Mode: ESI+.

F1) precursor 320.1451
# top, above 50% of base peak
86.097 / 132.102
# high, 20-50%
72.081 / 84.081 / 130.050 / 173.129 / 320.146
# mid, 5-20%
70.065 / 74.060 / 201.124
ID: Main product ions: 173.129 C8H17N2O2+, 132.102 C6H14NO2+, 130.050 C5H8NO3+, 86.097 C5H12N+, 84.081 C5H10N+, 72.081 C4H10N+. Best ion formula, uncertain: C12H22N3O7+. It comes off at 20 s.

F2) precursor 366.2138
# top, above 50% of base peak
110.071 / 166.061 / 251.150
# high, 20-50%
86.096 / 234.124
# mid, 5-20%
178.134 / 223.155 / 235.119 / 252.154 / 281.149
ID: Fragments: 251.150 C12H19N4O2+, 110.071 C5H8N3+. C17H28N5O4+; most likely C17H27N5O4 as [M+H]+. No structure assigned. It comes off at 25 s.
Chance of each structure for C17H27N5O4 [M+H]+: CC(C)CC(N)C(=O)NC(Cc1cnc[nH]1)C(=O)N1CCCC1C(=O)O, p=0.47; CCC(C)C(N)C(=O)NC(Cc1cnc[nH]1)C(=O)N1CCCC1C(=O)O, p=0.11; something else, p=0.42

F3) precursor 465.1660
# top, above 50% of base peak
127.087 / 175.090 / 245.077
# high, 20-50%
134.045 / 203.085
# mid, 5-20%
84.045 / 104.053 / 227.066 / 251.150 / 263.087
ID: Fragment formulas: 245.077 C9H13N2O6+, 127.087 C6H11N2O+. C17H29N4O9S+; most likely C17H28N4O9S as [M+H]+. No structure assigned. Class: Polypeptides. It comes off at 26 s.
Chance of each structure for C17H28N4O9S [M+H]+: CSCCC(NC(=O)C(C)N)C(=O)NC(CCC(=O)O)C(=O)NC(CC(=O)O)C(=O)O (in silico), p=0.18; something else, p=0.82

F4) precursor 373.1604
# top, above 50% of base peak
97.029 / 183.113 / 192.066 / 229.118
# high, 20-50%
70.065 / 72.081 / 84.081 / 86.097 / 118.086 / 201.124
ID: Main product ions: 229.118 C10H17N2O4+, 183.113 C9H15N2O2+. Best ion formula, uncertain: C16H25N2O8+. It comes off at 34 s.

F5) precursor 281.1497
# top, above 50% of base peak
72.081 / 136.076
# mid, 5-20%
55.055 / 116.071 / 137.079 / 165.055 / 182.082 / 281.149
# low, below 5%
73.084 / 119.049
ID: Assigned ions: 182.082 C9H12NO3+, 136.076 C8H10NO+, 72.081 C4H10N+. Ion formula C14H21N2O4+; adduct and structure open. It comes off at 37 s.

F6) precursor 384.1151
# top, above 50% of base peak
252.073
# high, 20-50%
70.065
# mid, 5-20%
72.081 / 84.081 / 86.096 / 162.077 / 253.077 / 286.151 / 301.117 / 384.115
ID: S-N6-succinyladenosine, O=C(O)CC(Nc1ncnc2c1ncn2C1OC(CO)C(O)C1O)C(=O)O; C14H17N5O8, [M+H]+. No standard was run. It comes off at 44 s.
Chance of each structure for C14H17N5O8 [M+H]+: S-N6-succinyladenosine, O=C(O)CC(Nc1ncnc2c1ncn2C1OC(CO)C(O)C1O)C(=O)O, p=0.90; something else, p=0.10

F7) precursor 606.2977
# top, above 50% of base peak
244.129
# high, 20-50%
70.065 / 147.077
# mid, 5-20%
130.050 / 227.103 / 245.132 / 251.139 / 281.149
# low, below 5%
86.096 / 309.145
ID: Fragments: 244.129 C10H18N3O4+, 147.077 C5H11N2O3+, 70.065 C4H8N+. Ion formula C25H44N5O12+; adduct and structure open. It comes off at 51 s.

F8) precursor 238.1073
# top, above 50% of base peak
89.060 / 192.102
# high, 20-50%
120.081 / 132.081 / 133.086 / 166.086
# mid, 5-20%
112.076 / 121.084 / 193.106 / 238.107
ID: Main product ions: 192.102 C11H14NO2+, 89.060 C4H9O2+. C12H16NO4+; most likely C12H15NO4 as [M+H]+. No structure assigned. Class: Carboxylic acids and derivatives. It comes off at 56 s.
Chance of each structure for C12H15NO4 [M+H]+: N-lactoyl-phenylalanine, CC(O)C(=O)NC(Cc1ccccc1)C(=O)O, p=0.09; 2-[(2-methoxyacetyl)amino]-3-phenylpropanoic acid, COCC(=O)NC(Cc1ccccc1)C(=O)O, p=0.04; something else, p=0.87

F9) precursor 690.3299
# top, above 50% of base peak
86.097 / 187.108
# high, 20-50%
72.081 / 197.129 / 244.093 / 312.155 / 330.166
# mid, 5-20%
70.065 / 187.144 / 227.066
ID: Assigned ions: 187.108 C8H15N2O3+, 86.097 C5H12N+. C28H48N7O13+; most likely C28H47N7O13 as [M+H]+. No structure assigned. It comes off at 62 s.

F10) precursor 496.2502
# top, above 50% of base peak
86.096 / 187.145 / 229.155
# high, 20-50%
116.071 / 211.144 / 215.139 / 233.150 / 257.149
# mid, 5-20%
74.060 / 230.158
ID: Assigned ions: 229.155 C11H21N2O3+, 187.145 C9H19N2O2+. C20H38N3O11+; most likely C20H37N3O11 as [M+H]+. No structure assigned. It comes off at 77 s.

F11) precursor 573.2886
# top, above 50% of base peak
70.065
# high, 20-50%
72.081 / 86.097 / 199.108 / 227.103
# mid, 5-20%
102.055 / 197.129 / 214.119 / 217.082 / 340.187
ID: Assigned ions: 227.103 C10H15N2O4+, 214.119 C9H16N3O3+, 199.108 C9H15N2O3+, 86.097 C5H12N+, 72.081 C4H10N+, 70.065 C4H8N+. C24H41N6O10+; most likely C24H40N6O10 as [M+H]+. No structure assigned. Class: Polypeptides. It comes off at 96 s.
Chance of each structure for C24H40N6O10 [M+H]+: CC(C)CC(NC(=O)C(CCC(=O)O)NC(=O)C1CCCN1)C(=O)NC(CC(N)=O)C(=O)NC(C(=O)O)C(C)O (in silico), p=0.09; CCC(C)C(NC(=O)C(CCC(=O)O)NC(=O)C1CCCN1)C(=O)NC(CC(N)=O)C(=O)NC(C(=O)O)C(C)O (in silico), p=0.03; something else, p=0.88

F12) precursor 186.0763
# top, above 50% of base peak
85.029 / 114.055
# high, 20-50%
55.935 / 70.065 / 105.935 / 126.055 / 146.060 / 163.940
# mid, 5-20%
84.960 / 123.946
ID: Ion formula C8H12NO4+; adduct and structure open. Another ion of the same compound would help confirm this. It comes off at 98 s.

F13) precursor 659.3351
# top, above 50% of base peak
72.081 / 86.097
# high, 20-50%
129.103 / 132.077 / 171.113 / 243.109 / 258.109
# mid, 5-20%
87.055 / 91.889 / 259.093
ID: C27H47N8O11+; most likely C27H46N8O11 as [M+H]+. No structure assigned. Class: Polypeptides. It comes off at 103 s.

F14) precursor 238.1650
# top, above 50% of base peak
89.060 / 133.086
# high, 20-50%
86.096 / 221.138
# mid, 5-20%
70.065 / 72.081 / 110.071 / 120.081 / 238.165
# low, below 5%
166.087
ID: Peaks explained: 221.138 C10H21O5+, 133.086 C6H13O3+, 89.060 C4H9O2+. Ion formula C10H24NO5+; adduct and structure open. Class: Organooxygen compounds. It comes off at 111 s.

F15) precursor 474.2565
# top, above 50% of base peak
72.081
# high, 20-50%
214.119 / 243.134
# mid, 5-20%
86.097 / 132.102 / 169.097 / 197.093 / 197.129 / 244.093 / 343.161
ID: Main product ions: 243.134 C11H19N2O4+, 214.119 C9H16N3O3+, 72.081 C4H10N+. C20H36N5O8+; most likely C20H35N5O8 as [M+H]+. No structure assigned. It comes off at 119 s.

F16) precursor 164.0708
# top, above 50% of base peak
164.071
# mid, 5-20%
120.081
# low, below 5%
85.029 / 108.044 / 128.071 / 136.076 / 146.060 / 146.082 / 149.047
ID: Assigned ions: 146.060 C9H8NO+, 136.076 C8H10NO+, 120.081 C8H10N+, 108.044 C6H6NO+. C9H10NO2+; most likely C9H9NO2 as [M+H]+. No structure assigned. It comes off at 136 s.

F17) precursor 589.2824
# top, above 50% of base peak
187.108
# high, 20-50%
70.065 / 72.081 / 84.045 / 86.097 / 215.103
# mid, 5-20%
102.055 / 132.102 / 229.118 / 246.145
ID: Fragment formulas: 215.103 C9H15N2O4+, 187.108 C8H15N2O3+, 86.097 C5H12N+, 70.065 C4H8N+. C24H41N6O11+; most likely C24H40N6O11 as [M+H]+. No structure assigned. It comes off at 140 s.

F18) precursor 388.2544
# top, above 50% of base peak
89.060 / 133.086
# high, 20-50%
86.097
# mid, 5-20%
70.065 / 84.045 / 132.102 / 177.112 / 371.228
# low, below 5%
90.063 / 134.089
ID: Main product ions: 371.228 C16H35O9+, 177.112 C8H17O4+, 133.086 C6H13O3+, 89.060 C4H9O2+. Ion formula C16H38NO9+; adduct and structure open. It comes off at 144 s.

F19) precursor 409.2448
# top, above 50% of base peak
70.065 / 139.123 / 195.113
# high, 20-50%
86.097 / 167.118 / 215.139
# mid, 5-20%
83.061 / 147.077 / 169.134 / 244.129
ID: Peaks explained: 215.139 C10H19N2O3+, 195.113 C10H15N2O2+, 167.118 C9H15N2O+, 139.123 C8H15N2+, 86.097 C5H12N+, 70.065 C4H8N+. C20H33N4O5+; most likely C20H32N4O5 as [M+H]+. No structure assigned. It comes off at 147 s.
Chance of each structure for C20H32N4O5 [M+H]+: CC(C)C(NC(=O)C1CCCN1C(=O)C1CCCN1C(=O)C1CCCN1)C(=O)O (in silico), p=0.08; CC(C)C(NC(=O)C1CCCN1C(=O)C1CCCN1)C(=O)N1CCCC1C(=O)O (in silico), p=0.05; something else, p=0.87

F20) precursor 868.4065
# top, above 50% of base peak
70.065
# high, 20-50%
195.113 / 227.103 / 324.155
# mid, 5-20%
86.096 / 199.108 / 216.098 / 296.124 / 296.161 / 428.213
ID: Peaks explained: 324.155 C15H22N3O5+, 195.113 C10H15N2O2+, 70.065 C4H8N+. Ion formula C37H58N9O15+; adduct and structure open. Class: Polypeptides. It comes off at 151 s.

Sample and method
Source: Lactobacillus acidophilus
Mass spectrometer: Q Exactive
Preparation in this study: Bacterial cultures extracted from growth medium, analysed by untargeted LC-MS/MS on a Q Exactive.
Strain: G000011985 | Lactobacillus acidophilus ATCC 832
Dataset: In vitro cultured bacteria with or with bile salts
Tags: Bile acids, Mono-culture
